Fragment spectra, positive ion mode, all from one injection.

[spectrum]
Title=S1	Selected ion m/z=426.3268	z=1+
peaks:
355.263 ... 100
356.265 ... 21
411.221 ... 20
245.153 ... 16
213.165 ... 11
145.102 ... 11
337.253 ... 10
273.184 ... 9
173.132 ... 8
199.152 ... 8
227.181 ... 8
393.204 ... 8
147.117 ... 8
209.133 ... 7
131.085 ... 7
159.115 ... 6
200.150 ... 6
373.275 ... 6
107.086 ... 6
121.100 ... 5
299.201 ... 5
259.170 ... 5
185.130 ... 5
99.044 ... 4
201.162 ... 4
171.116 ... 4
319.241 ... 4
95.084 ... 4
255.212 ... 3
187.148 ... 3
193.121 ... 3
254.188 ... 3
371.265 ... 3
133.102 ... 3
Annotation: [M+NH4]+ of C24H40O5: cholic acid, CC(CCC(=O)O)C1CCC2C3C(O)CC4CC(O)CCC4(C)C3CC(O)C12C, or an isomer much like it. Likely class: Steroids and steroid derivatives. tR 317 s.
Assigned peaks: 99.044: C5H7O2+ | 107.086: C8H11+ | 121.100: C9H13+ | 131.085: C10H11+ | 145.102: C11H13+ | 147.117: C11H15+ | 159.115: C12H15+ | 171.116: C13H15+ | 173.132: C13H17+ | 185.130: C14H17+ | 201.162: C15H21+ | 209.133: C16H17+ | 213.165: C16H21+ | 337.253: C24H33O+ loss of H11NO4 | 355.263: C24H35O2+ loss of H9NO3 | 373.275: C24H37O3+ loss of 2 H2O + NH3
Chance of each structure for C24H40O5 [M+NH4]+: cholic acid, CC(CCC(=O)O)C1CCC2C3C(O)CC4CC(O)CCC4(C)C3CC(O)C12C 0.28 | CC(CCC(=O)O)C1C(O)CC2C3C(O)CC4CCCCC4(C)C3CC(O)C21C 0.07 | CC(CCC(=O)O)C1CC(O)C2C3CCC4CC(O)CCC4(C)C3C(O)CC12C 0.07 | 1,3,12-Trihydroxycholan-24-oic acid, CC(CCC(=O)O)C1CCC2C3CCC4CC(O)CC(O)C4(C)C3CC(O)C12C 0.06 | avicholic acid, CC(CCC(=O)O)C1C(O)CC2C3C(O)CC4CC(O)CCC4(C)C3CCC21C 0.06 | something else 0.46

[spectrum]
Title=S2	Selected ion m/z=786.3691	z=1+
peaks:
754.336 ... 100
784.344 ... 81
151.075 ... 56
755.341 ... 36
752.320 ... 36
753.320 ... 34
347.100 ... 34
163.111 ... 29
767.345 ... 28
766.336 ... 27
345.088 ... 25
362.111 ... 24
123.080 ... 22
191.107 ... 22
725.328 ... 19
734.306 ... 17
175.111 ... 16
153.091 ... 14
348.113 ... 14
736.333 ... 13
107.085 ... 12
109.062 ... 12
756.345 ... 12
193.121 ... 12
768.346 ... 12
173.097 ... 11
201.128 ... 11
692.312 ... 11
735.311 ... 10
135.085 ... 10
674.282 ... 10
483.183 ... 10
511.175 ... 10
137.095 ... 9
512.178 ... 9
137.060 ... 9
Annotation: [M+H]+ of C43H51N3O11: Rifaximin, COC1C=COC2(C)Oc3c(C)c(O)c4c(O)c(c5c(nc6cc(C)ccn65)c4c3C2=O)NC(=O)C(C)=CC=CC(C)C(O)C(C)C(O)C(C)C(OC(C)=O)C1C, or an isomer much like it. tR 387 s.
Assigned peaks: 107.085: C8H11+ | 123.080: C8H11O+ | 137.060: C8H9O2+ | 137.095: C9H13O+ | 151.075: C9H11O2+ | 153.091: C9H13O2+ | 163.111: C11H15O+ | 173.097: C12H13O+ | 175.111: C12H15O+ | 191.107: C12H15O2+ | 193.121: C12H17O2+ | 201.128: C14H17O+ | 347.100: C20H15N2O4+ | 511.175: C31H27O7+ | 512.178: C29H26N3O6+ | 674.282: C40H40N3O7+ | 734.306: C42H44N3O9+ loss of CH8O2 | 752.320: C42H46N3O10+ loss of CH6O | 754.336: C42H48N3O10+ loss of CH4O
Chance of each structure for C43H51N3O11 [M+H]+: Rifaximin, COC1C=COC2(C)Oc3c(C)c(O)c4c(O)c(c5c(nc6cc(C)ccn65)c4c3C2=O)NC(=O)C(C)=CC=CC(C)C(O)C(C)C(O)C(C)C(OC(C)=O)C1C 0.11 | something else 0.89

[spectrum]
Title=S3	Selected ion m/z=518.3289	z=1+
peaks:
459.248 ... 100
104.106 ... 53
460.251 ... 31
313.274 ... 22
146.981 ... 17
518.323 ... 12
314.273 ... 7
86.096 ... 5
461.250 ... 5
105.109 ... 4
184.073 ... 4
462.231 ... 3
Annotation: [M+Na]+ of LPC 16:0, C24H50NO7P. tR 390 s.
Assigned peaks: 86.096: C5H12N+ | 104.106: C5H14NO+ | 146.981: C2H5NaO4P+ | 313.274: C19H37O3+ | 459.248: C21H41NaO7P+ loss of C3H9N | 518.323: C24H50NNaO7P+ precursor

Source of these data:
Organism: Homo sapiens
Instrument: maXis
Preparation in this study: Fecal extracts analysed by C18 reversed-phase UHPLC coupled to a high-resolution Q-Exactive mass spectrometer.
Sample metadata: clinical group: Crohn's disease; material: feces
Data set: IBD Severity Part 2 Human Samples
Accession: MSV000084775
